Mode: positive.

dict(Id="F1", Charge="1+", ParentMz=116.0709, peakList=[(55.0549,7,"C4H7+"),(56.9655,1),(58.0658,4,"C3H8N+"),(59.0498,5,"C3H7O+"),(59.0736,4),(68.0500,3),(69.0704,4),(70.0293,2),(70.0657,100,"C4H8N+"),(71.0497,2),(71.0690,5),(72.0449,2),(72.0813,52,"C4H10N+"),(72.9376,6),(73.9381,2),(74.9381,6),(76.9335,1),(79.0547,2),(86.0717,6),(87.0444,7,"C4H7O2+"),(92.9485,1),(98.0606,1),(101.0599,1),(113.9638,3),(114.0385,2),(114.0663,62),(114.0914,12),(116.0707,21,"precursor")])
Ion C5H10NO2+, likely [M+H]+ of C5H9NO2; structure open. Class: Carboxylic acids and derivatives. (p = 0.96). Retention time: 409 s.
Structure candidates for C5H9NO2 [M+H]+, most likely first: 0.49 Proline, O=C(O)C1CCCN1 | 0.04 2-imino-3-methylbutanoic acid, CC(C)C(=N)C(=O)O | 0.03 2-(prop-1-enylamino)acetic acid, CC=CNCC(=O)O | 0.44 none of these

dict(Id="F2", Charge="1+", ParentMz=343.2633, peakList=[(55.0549,24,"C4H7+"),(57.0341,15,"C3H5O+"),(57.0706,33,"C4H9+"),(67.0548,37,"C5H7+"),(69.0705,23,"C5H9+"),(71.0861,23,"C5H11+"),(79.0547,31,"C6H7+"),(81.0703,46,"C6H9+"),(83.0859,20,"C6H11+"),(91.0545,34,"C7H7+"),(93.0702,39,"C7H9+"),(95.0858,39,"C7H11+"),(97.1014,16,"C7H13+"),(105.0701,31,"C8H9+"),(107.0857,24,"C8H11+"),(109.1014,24,"C8H13+"),(117.0700,20,"C9H9+"),(119.0856,30,"C9H11+"),(121.1013,29,"C9H13+"),(131.0854,34,"C10H11+"),(133.1012,22,"C10H13+"),(145.1009,27,"C11H13+"),(147.1167,19,"C11H15+"),(159.1166,16,"C12H15+"),(161.1322,21,"C12H17+"),(311.2354,18),(341.3044,38),(343.2625,100,"precursor")])
The ion is C23H35O2+. Class: Fatty Acyls. (p = 1.00). Retention time: 418 s.

dict(Id="F3", Charge="1+", ParentMz=123.0556, peakList=[(53.0392,2,"C4H5+"),(67.0547,2),(78.0343,8,"C5H4N+"),(79.0546,2),(80.0499,42,"C5H6N+"),(81.0533,2),(81.0704,2),(93.0701,1),(95.0494,7),(96.0447,17,"C5H6NO+"),(97.0480,1),(103.0544,1),(105.0449,1),(105.0701,4),(106.0291,3,"C6H4NO+"),(121.0645,1),(123.0553,100,"precursor")])
[M+H]+ of Nicotinamide (C6H6N2O); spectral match. NC(=O)c1cccnc1 The spectrum does not separate it from Isonicotinamide (NC(=O)c1ccncc1). Retention time: 409 s.

dict(Id="F4", Charge="1+", ParentMz=132.1022, peakList=[(56.0500,1),(61.0112,1),(69.0704,5,"C5H9+"),(71.9298,6),(72.9377,2),(84.0448,21,"C4H6NO+"),(84.0812,5,"C5H10N+"),(85.0481,6),(86.0604,2),(86.0968,100,"C5H12N+"),(87.0267,1),(87.1001,5),(89.9402,11),(90.9037,2),(91.0545,1),(99.0033,2),(105.0701,3),(107.9505,4),(122.0190,5),(125.9610,1),(130.0498,3),(132.1018,2,"precursor")])
Ion C6H14NO2+, likely [M+H]+ of C6H13NO2; structure open. (p = 0.99). Retention time: 411 s.
Structure candidates for C6H13NO2 [M+H]+, most likely first: 0.33 Leucine, CC(C)CC(N)C(=O)O | 0.13 Isoleucine, CCC(C)C(N)C(=O)O | 0.54 none of these

dict(Id="F5", Charge="1+", ParentMz=359.3157, peakList=[(55.0549,25,"C4H7+"),(57.0341,5,"C3H5O+"),(57.0705,100,"C4H9+"),(67.0549,38,"C5H7+"),(69.0704,39,"C5H9+"),(71.0860,64,"C5H11+"),(79.0547,12,"C6H7+"),(81.0703,52,"C6H9+"),(83.0860,32,"C6H11+"),(85.1016,35,"C6H13+"),(91.0546,5,"C7H7+"),(93.0702,16,"C7H9+"),(95.0858,61,"C7H11+"),(97.1014,36,"C7H13+"),(105.0701,4,"C8H9+"),(107.0854,6,"C8H11+"),(109.1013,32,"C8H13+"),(111.1171,11,"C8H15+"),(121.1013,17,"C9H13+"),(123.1169,11,"C9H15+"),(135.1167,11,"C10H15+"),(137.1326,6,"C10H17+"),(247.2419,5,"C18H31+"),(265.2518,11,"C18H33O+"),(267.2677,16,"C18H35O+"),(285.2778,4,"C18H37O2+"),(341.3039,69,"C21H41O3+"),(342.3072,20)])
Ion C21H43O4+, likely [M+H]+ of C21H42O4; structure open. Class: Glycerolipids. (p = 0.97). Retention time: 406 s.

dict(Id="F6", Charge="1+", ParentMz=239.2372, peakList=[(55.0549,41,"C4H7+"),(55.9351,33),(56.9654,16),(57.0706,79,"C4H9+"),(67.0548,69,"C5H7+"),(69.0704,59,"C5H9+"),(71.0861,37,"C5H11+"),(72.9376,19),(79.0548,28,"C6H7+"),(81.0703,84,"C6H9+"),(83.0861,52,"C6H11+"),(84.9601,33),(85.1015,22,"C6H13+"),(89.0602,29),(91.0546,23),(93.0701,28,"C7H9+"),(95.0858,100,"C7H11+"),(97.1014,25,"C7H13+"),(105.0700,17),(109.1013,51,"C8H13+"),(121.1011,16,"C9H13+"),(155.9744,18),(170.9141,30),(185.9008,28),(188.9242,16),(193.9303,28),(203.9118,16),(215.9118,53)])
The ion is C16H31O+. (p = 0.99). Retention time: 419 s.
Structure candidates, most likely first: 0.08 hexadec-1-yn-3-ol, C#CC(O)CCCCCCCCCCCCC as [M+H]+ | 0.06 Palmitic acid, CCCCCCCCCCCCCCCC(=O)O as [M+H-H2O]+ | 0.86 none of these

dict(Id="F7", Charge="1+", ParentMz=369.3518, peakList=[(55.0549,14,"C4H7+"),(57.0706,14,"C4H9+"),(67.0548,20,"C5H7+"),(69.0704,26,"C5H9+"),(71.0859,15,"C5H11+"),(79.0548,10,"C6H7+"),(81.0703,49,"C6H9+"),(83.0859,17,"C6H11+"),(91.0546,16,"C7H7+"),(93.0702,24,"C7H9+"),(95.0858,55,"C7H11+"),(97.1014,11,"C7H13+"),(105.0701,26,"C8H9+"),(107.0858,21,"C8H11+"),(109.1013,40,"C8H13+"),(119.0857,22,"C9H11+"),(121.1013,18,"C9H13+"),(123.1171,11,"C9H15+"),(133.1012,17,"C10H13+"),(135.1168,34,"C10H15+"),(147.1167,56,"C11H15+"),(149.1323,16,"C11H17+"),(161.1323,41,"C12H17+"),(175.1480,16,"C13H19+"),(189.1635,9,"C14H21+"),(203.1792,7,"C15H23+"),(215.1789,10,"C16H23+"),(369.3509,100,"precursor")])
The ion is C27H45+. (p = 1.00). Retention time: 421 s.

dict(Id="F8", Charge="1+", ParentMz=369.3518, peakList=[(55.0549,13,"C4H7+"),(57.0705,12,"C4H9+"),(67.0548,27,"C5H7+"),(69.0704,24,"C5H9+"),(71.0861,12,"C5H11+"),(79.0547,13,"C6H7+"),(81.0703,54,"C6H9+"),(83.0860,22,"C6H11+"),(91.0545,13,"C7H7+"),(93.0702,26,"C7H9+"),(95.0859,52,"C7H11+"),(97.1016,13,"C7H13+"),(105.0702,28,"C8H9+"),(107.0857,23,"C8H11+"),(109.1014,44,"C8H13+"),(111.1171,7,"C8H15+"),(119.0856,20,"C9H11+"),(121.1012,17,"C9H13+"),(123.1167,13,"C9H15+"),(133.1011,15,"C10H13+"),(135.1168,34,"C10H15+"),(147.1166,56,"C11H15+"),(149.1321,14,"C11H17+"),(161.1322,46,"C12H17+"),(175.1482,15,"C13H19+"),(215.1786,8,"C16H23+"),(243.2093,8),(369.3509,100,"precursor")])
The ion is C27H45+. (p = 1.00). Retention time: 410 s.

dict(Id="F9", Charge="1+", ParentMz=130.0866, peakList=[(55.0550,1),(55.9351,2),(56.0502,4),(57.0454,2),(69.0704,2),(71.9298,4),(72.9376,2),(78.9975,1),(82.0656,6,"C5H8N+"),(83.0609,1),(84.0448,100,"C4H6NO+"),(84.0812,9,"C5H10N+"),(85.0481,5),(85.0652,2),(86.0603,1),(86.0968,36,"C5H12N+"),(88.9529,1),(89.9402,6),(97.0079,2),(107.9507,4),(122.0194,2),(128.0705,2),(130.0863,2,"precursor")])
The ion is C6H12NO2+. (p = 0.99). Retention time: 411 s.

dict(Id="F10", Charge="1+", ParentMz=123.0557, peakList=[(53.0393,2,"C4H5+"),(67.0547,2),(68.0501,1),(78.0344,7,"C5H4N+"),(79.0547,2),(80.0499,38,"C5H6N+"),(81.0532,2),(81.0702,2),(83.0605,1),(93.0702,1),(95.0495,8),(95.0857,1),(96.0447,17,"C5H6NO+"),(97.0479,1),(103.0545,1),(105.0453,1),(105.0701,3),(106.0289,3,"C6H4NO+"),(121.0649,1),(123.0553,100,"precursor")])
Tentative: Nicotinamide (C6H6N2O, [M+H]+), NC(=O)c1cccnc1, or a close isomer. The isomer Isonicotinamide (NC(=O)c1ccncc1) fits about as well. Retention time: 421 s.

dict(Id="F11", Charge="1+", ParentMz=313.2740, peakList=[(55.0549,17,"C4H7+"),(57.0342,19,"C3H5O+"),(57.0706,72,"C4H9+"),(67.0548,21,"C5H7+"),(69.0705,26,"C5H9+"),(70.0656,4),(71.0860,44,"C5H11+"),(79.0548,4,"C6H7+"),(81.0703,25,"C6H9+"),(83.0859,23,"C6H11+"),(84.9600,14),(85.1015,19,"C6H13+"),(91.0545,42,"C7H7+"),(93.0701,9,"C7H9+"),(95.0858,38,"C7H11+"),(97.1014,14,"C7H13+"),(105.0337,9),(105.0701,9,"C8H9+"),(109.1013,22,"C8H13+"),(111.1171,8,"C8H15+"),(121.1013,4,"C9H13+"),(123.1171,11,"C9H15+"),(145.1008,4,"C11H13+"),(149.0234,11),(149.0593,30),(218.8678,4),(257.2477,9,"C16H33O2+"),(313.2729,100,"precursor")])
The ion is C19H37O3+. (p = 1.00). Retention time: 417 s.

dict(Id="F12", Charge="1+", ParentMz=329.2476, peakList=[(55.0549,13,"C4H7+"),(57.0705,35,"C4H9+"),(67.0548,35,"C5H7+"),(69.0704,18,"C5H9+"),(71.0861,27,"C5H11+"),(72.0813,33),(79.0547,25,"C6H7+"),(81.0703,44,"C6H9+"),(83.0860,17,"C6H11+"),(85.1016,14,"C6H13+"),(91.0546,32,"C7H7+"),(93.0702,36,"C7H9+"),(95.0859,54,"C7H11+"),(105.0700,26,"C8H9+"),(107.0857,21,"C8H11+"),(109.1013,26,"C8H13+"),(117.0699,16,"C9H9+"),(119.0857,29,"C9H11+"),(121.1012,25,"C9H13+"),(131.0855,26,"C10H11+"),(133.1012,24,"C10H13+"),(135.1169,17,"C10H15+"),(145.1009,18,"C11H13+"),(159.1169,14,"C12H15+"),(161.1327,16,"C12H17+"),(173.1321,13,"C13H17+"),(313.2734,20),(329.2466,100,"precursor")])
The ion is C22H33O2+. (p = 1.00). Retention time: 408 s.

dict(Id="F13", Charge="1+", ParentMz=310.1134, peakList=[(55.0549,46,"C4H7+"),(57.0706,35,"C4H9+"),(60.0449,21,"C2H6NO+"),(67.0549,62,"C5H7+"),(68.0500,18,"C4H6N+"),(69.0704,47,"C5H9+"),(71.0860,29,"C5H11+"),(79.0547,32,"C6H7+"),(81.0702,67,"C6H9+"),(83.0857,28,"C6H11+"),(84.0447,25,"C4H6NO+"),(91.0544,19,"C7H7+"),(93.0700,25,"C7H9+"),(95.0858,53,"C7H11+"),(97.1013,25,"C7H13+"),(107.0856,18,"C8H11+"),(109.1010,25,"C8H13+"),(112.0396,30,"C5H6NO2+"),(121.0284,85,"C7H5O2+"),(121.1009,18,"C9H13+"),(122.0601,19,"C7H8NO+"),(123.1169,20,"C9H15+"),(151.0384,22,"C8H7O3+"),(167.0333,41,"C8H7O4+"),(197.0439,24,"C9H9O5+"),(256.0817,19,"C11H14NO6+"),(274.0912,100,"C11H16NO7+"),(292.1015,22)])
Ion C11H20NO9+, likely [M+H]+ of C11H19NO9; structure open. (p = 0.96). Retention time: 412 s.
Structure candidates for C11H19NO9 [M+H]+, most likely first: 0.30 N-acetylneuraminate, CC(=O)NC1C(O)CC(O)(C(=O)O)OC1C(O)C(O)CO | 0.11 Aceneuramic acid, CC(=O)NC(C(O)CC(=O)C(=O)O)C(O)C(O)C(O)CO | 0.09 CC(=O)NC(C(O)C(O)CO)C1OC(O)(C(=O)O)CC1O | 0.04 CC(=O)NC1C(C(=O)O)OC(C(O)C(O)CO)C(O)C1O | 0.03 CC(=O)NC1C(O)CC(O)(C(=O)O)OC(C(O)CO)C1O | 0.43 none of these

dict(Id="F14", Charge="1+", ParentMz=271.2633, peakList=[(55.0549,19,"C4H7+"),(57.0706,48,"C4H9+"),(59.0497,5,"C3H7O+"),(67.0547,7,"C5H7+"),(69.0704,25,"C5H9+"),(71.0496,5,"C4H7O+"),(71.0861,20,"C5H11+"),(79.0546,5,"C6H7+"),(81.0704,19,"C6H9+"),(83.0860,17,"C6H11+"),(84.9600,24),(85.1018,8,"C6H13+"),(89.0601,5),(93.0702,8,"C7H9+"),(95.0858,19,"C7H11+"),(97.1014,9,"C7H13+"),(103.0756,20,"C5H11O2+"),(107.0859,6,"C8H11+"),(109.1015,8,"C8H13+"),(117.0908,8,"C6H13O2+"),(121.1012,6,"C9H13+"),(123.1169,4,"C9H15+"),(174.8997,9),(190.8918,6),(192.9106,7),(246.8807,11),(248.9003,14),(271.2628,100,"precursor")])
Ion C17H35O2+, likely [M+H]+ of C17H34O2; structure open. (p = 0.98). Retention time: 412 s.

dict(Id="F15", Charge="1+", ParentMz=263.2372, peakList=[(55.0549,28,"C4H7+"),(57.0705,25,"C4H9+"),(67.0548,70,"C5H7+"),(69.0704,37,"C5H9+"),(71.0862,15,"C5H11+"),(79.0547,30,"C6H7+"),(81.0703,100,"C6H9+"),(83.0859,26,"C6H11+"),(84.9601,14),(91.0545,28,"C7H7+"),(93.0701,37,"C7H9+"),(95.0858,89,"C7H11+"),(97.1014,14,"C7H13+"),(105.0700,22,"C8H9+"),(107.0856,26,"C8H11+"),(109.1013,47,"C8H13+"),(119.0855,20,"C9H11+"),(121.1012,32,"C9H13+"),(123.1167,20,"C9H15+"),(133.1011,27,"C10H13+"),(135.1166,25,"C10H15+"),(147.1165,18,"C11H15+"),(149.1323,17,"C11H17+"),(161.1324,13,"C12H17+"),(245.2258,55,"C18H29+"),(246.2292,12),(247.2418,13),(263.2362,100,"precursor")])
The ion is C18H31O+. (p = 1.00). Retention time: 411 s.

dict(Id="F16", Charge="1+", ParentMz=329.2477, peakList=[(55.0549,15,"C4H7+"),(57.0706,40,"C4H9+"),(67.0548,48,"C5H7+"),(69.0705,17,"C5H9+"),(71.0861,25,"C5H11+"),(72.0813,36),(79.0547,28,"C6H7+"),(81.0703,50,"C6H9+"),(83.0860,16,"C6H11+"),(85.1015,15,"C6H13+"),(91.0546,35,"C7H7+"),(93.0702,37,"C7H9+"),(95.0857,51,"C7H11+"),(105.0700,24,"C8H9+"),(107.0855,26,"C8H11+"),(109.1012,24,"C8H13+"),(117.0700,16,"C9H9+"),(119.0855,24,"C9H11+"),(121.1013,28,"C9H13+"),(131.0854,27,"C10H11+"),(133.1010,25,"C10H13+"),(135.1165,19,"C10H15+"),(145.1011,22,"C11H13+"),(147.1169,18,"C11H15+"),(159.1164,19,"C12H15+"),(161.1321,15,"C12H17+"),(313.2739,26),(329.2464,100,"precursor")])
The ion is C22H33O2+. (p = 1.00). Retention time: 419 s.

dict(Id="F17", Charge="1+", ParentMz=343.2632, peakList=[(55.0549,19,"C4H7+"),(57.0706,39,"C4H9+"),(67.0548,37,"C5H7+"),(69.0704,27,"C5H9+"),(71.0860,24,"C5H11+"),(79.0547,24,"C6H7+"),(81.0703,48,"C6H9+"),(83.0859,18,"C6H11+"),(91.0546,42,"C7H7+"),(93.0702,38,"C7H9+"),(95.0858,39,"C7H11+"),(97.1014,17,"C7H13+"),(105.0701,29,"C8H9+"),(107.0857,27,"C8H11+"),(109.1014,25,"C8H13+"),(117.0699,26,"C9H9+"),(119.0856,30,"C9H11+"),(121.1014,27,"C9H13+"),(131.0855,34,"C10H11+"),(133.1010,27,"C10H13+"),(145.1009,25,"C11H13+"),(147.1166,21,"C11H15+"),(159.1166,19,"C12H15+"),(161.1321,17,"C12H17+"),(173.1319,16,"C13H17+"),(311.2361,20,"C22H31O+"),(341.3048,37),(343.2623,100,"precursor")])
The ion is C23H35O2+. (p = 1.00). Retention time: 408 s.

dict(Id="F18", Charge="1+", ParentMz=401.3418, peakList=[(55.0549,4,"C4H7+"),(57.0704,14,"C4H9+"),(67.0548,13,"C5H7+"),(69.0704,16,"C5H9+"),(71.0677,6),(71.0860,12,"C5H11+"),(79.0545,7,"C6H7+"),(81.0703,43,"C6H9+"),(83.0859,13,"C6H11+"),(91.0546,5,"C7H7+"),(93.0700,13,"C7H9+"),(95.0858,41,"C7H11+"),(97.1014,6,"C7H13+"),(105.0701,15,"C8H9+"),(107.0857,6,"C8H11+"),(109.1013,15,"C8H13+"),(117.0699,4,"C9H9+"),(119.0854,7,"C9H11+"),(121.1008,6,"C9H13+"),(133.1012,4,"C10H13+"),(147.1171,5,"C11H15+"),(159.1164,14,"C12H15+"),(173.1314,5),(175.1112,6,"C12H15O+"),(197.1990,4),(383.3300,15,"C27H43O+"),(385.3450,6),(401.3410,100,"precursor")])
Ion C27H45O2+, likely [M+H]+ of C27H44O2; structure open. Class: Steroids and steroid derivatives. (p = 0.80). Retention time: 408 s.
Structure candidates for C27H44O2 [M+H]+, most likely first: 0.07 5alpha-Cholestane-3,6-dione, CC(C)CCCC(C)C1CCC2C3CC(=O)C4CC(=O)CCC4(C)C3CCC12C | 0.07 CC(C)CCCC(C)C1CCC2C3CCC4(O)C(=O)C=CCC4(C)C3CCC12C | 0.04 CC(C)CCCC(C)C1CCC2C3C(C=O)=C4CC(O)CCC4(C)C3CCC12C | 0.04 alfacalcidol, C=C1C(=CC=C2CCCC3(C)C2CCC3C(C)CCCC(C)C)CC(O)CC1O | 0.03 CC(C)CCCC(C)C1CCC2C3CCC45OC4C(=O)CCC5(C)C3CCC12C | 0.75 none of these

dict(Id="F19", Charge="1+", ParentMz=520.5106, peakList=[(55.0549,7,"C4H7+"),(57.0705,5,"C4H9+"),(67.0547,18,"C5H7+"),(69.0703,6,"C5H9+"),(79.0548,6,"C6H7+"),(81.0704,14,"C6H9+"),(82.0655,16,"C5H8N+"),(83.0857,8,"C6H11+"),(84.0599,3),(84.0809,7,"C5H10N+"),(86.0966,5),(93.0700,7,"C7H9+"),(105.9125,3),(151.8678,3),(252.2690,8,"C17H34N+"),(264.2679,100,"C18H34N+"),(265.2710,22),(280.2631,7,"C18H34NO+"),(282.2795,8,"C18H36NO+"),(352.9938,4),(467.2525,4),(502.4954,18),(520.5089,35,"precursor")])
Level 3: Cer 18:1;O2/16:0 | C34H67NO3 | [M+H-H2O]+. Retention time: 420 s.

dict(Id="F20", Charge="1+", ParentMz=352.1239, peakList=[(55.0548,10,"C4H7+"),(57.0704,10,"C4H9+"),(60.0449,36,"C2H6NO+"),(67.0547,36,"C5H7+"),(68.0500,13,"C4H6N+"),(69.0704,22,"C5H9+"),(72.0812,34,"C4H10N+"),(79.0545,11,"C6H7+"),(81.0701,23,"C6H9+"),(83.0861,9,"C6H11+"),(84.0447,13,"C4H6NO+"),(90.0917,11,"C4H12NO+"),(95.0857,24,"C7H11+"),(109.1018,10,"C8H13+"),(110.0601,13,"C6H8NO+"),(112.0395,13,"C5H6NO2+"),(121.0284,72,"C7H5O2+"),(123.0436,24,"C7H7O2+"),(150.0547,11,"C8H8NO2+"),(151.0391,23,"C8H7O3+"),(154.0495,19,"C7H8NO3+"),(167.0335,29,"C8H7O4+"),(179.0340,26,"C9H7O4+"),(196.0600,19),(197.0440,21),(232.0816,10,"C9H14NO6+"),(274.0916,100,"C11H16NO7+"),(334.1123,10,"C13H20NO9+")])
Ion C13H22NO10+, likely [M+H]+ of C13H21NO10; structure open. (p = 0.98). Retention time: 412 s.
Structure candidates for C13H21NO10 [M+H]+, most likely first: 0.12 N-Acetyl-9-O-acetylneuraminic acid, CC(=O)NC1C(O)CC(O)(C(=O)O)OC1C(O)C(O)COC(C)=O | 0.10 CC(=O)NC1C(OC(C)=O)CC(O)(C(=O)O)OC1C(O)C(O)CO | 0.04 7-O-Acetyl-N-acetylneuraminic acid, CC(=O)NC1C(O)CC(O)(C(=O)O)OC1C(OC(C)=O)C(O)CO | 0.03 CC(=O)NC1C(O)CC(OC(C)=O)(C(=O)O)OC1C(O)C(O)CO | 0.71 none of these

dict(Id="F21", Charge="1+", ParentMz=401.3417, peakList=[(55.0548,9,"C4H7+"),(57.0705,8,"C4H9+"),(67.0546,14,"C5H7+"),(69.0703,18,"C5H9+"),(70.8817,9),(71.0859,16,"C5H11+"),(79.0548,13,"C6H7+"),(81.0702,44,"C6H9+"),(83.0860,7,"C6H11+"),(91.0546,7,"C7H7+"),(93.0700,21,"C7H9+"),(95.0859,46,"C7H11+"),(97.1017,8,"C7H13+"),(105.0701,6,"C8H9+"),(107.0859,20,"C8H11+"),(109.1015,20,"C8H13+"),(119.0852,5,"C9H11+"),(123.1166,4,"C9H15+"),(133.1011,15,"C10H13+"),(135.1168,7,"C10H15+"),(145.1010,9,"C11H13+"),(157.1011,7,"C12H13+"),(159.1171,8,"C12H15+"),(175.1118,9,"C12H15O+"),(229.1576,5),(383.3300,16,"C27H43O+"),(385.3484,12),(401.3398,100,"precursor")])
Ion C27H45O2+, likely [M+H]+ of C27H44O2; structure open. Class: Steroids and steroid derivatives. (p = 0.90). Retention time: 419 s.
Structure candidates for C27H44O2 [M+H]+, most likely first: 0.30 7-Oxocholesterol, CC(C)CCCC(C)C1CCC2C3C(=O)C=C4CC(O)CCC4(C)C3CCC12C | 0.08 7-Dehydrocholesterol 5,6-oxide, CC(C)CCCC(C)C1CCC2C3=CC4OC45CC(O)CCC5(C)C3CCC21C | 0.06 C=C1CC(O)C(O)CC1=CC=C1CCCC2(C)C1CCC2C(C)CCCC(C)C | 0.06 alfacalcidol, C=C1C(=CC=C2CCCC3(C)C2CCC3C(C)CCCC(C)C)CC(O)CC1O | 0.04 CC(C)CCCC(C)C1CCC2C3CC(=O)C4C(=O)CCCC4(C)C3CCC12C | 0.46 none of these

dict(Id="F22", Charge="1+", ParentMz=128.0709, peakList=[(53.0392,3),(55.0185,8,"C3H3O+"),(55.0549,4),(55.9350,3),(56.0501,5,"C3H6N+"),(57.0342,3),(57.0454,10),(67.0548,2),(67.9354,2),(70.0657,2),(71.0496,8,"C4H7O+"),(81.0339,3),(81.0703,2),(82.0656,26,"C5H8N+"),(83.0496,2),(83.0609,3),(84.0448,100,"C4H6NO+"),(84.0812,9,"C5H10N+"),(84.9599,5),(85.0651,2),(86.0604,2),(97.0079,2),(99.0441,3),(100.0761,3),(109.0286,2),(110.0237,3),(110.0602,2),(128.0706,16,"precursor")])
The ion is C6H10NO2+. (p = 1.00). Retention time: 415 s.

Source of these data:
Organism or sample type: Mus musculus
Instrument: Q Exactive Plus
Intestine segment position: A
Time: 10 days of treatment
Material: large intestine tissue
Health: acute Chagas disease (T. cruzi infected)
Treatment: vehicle
Study: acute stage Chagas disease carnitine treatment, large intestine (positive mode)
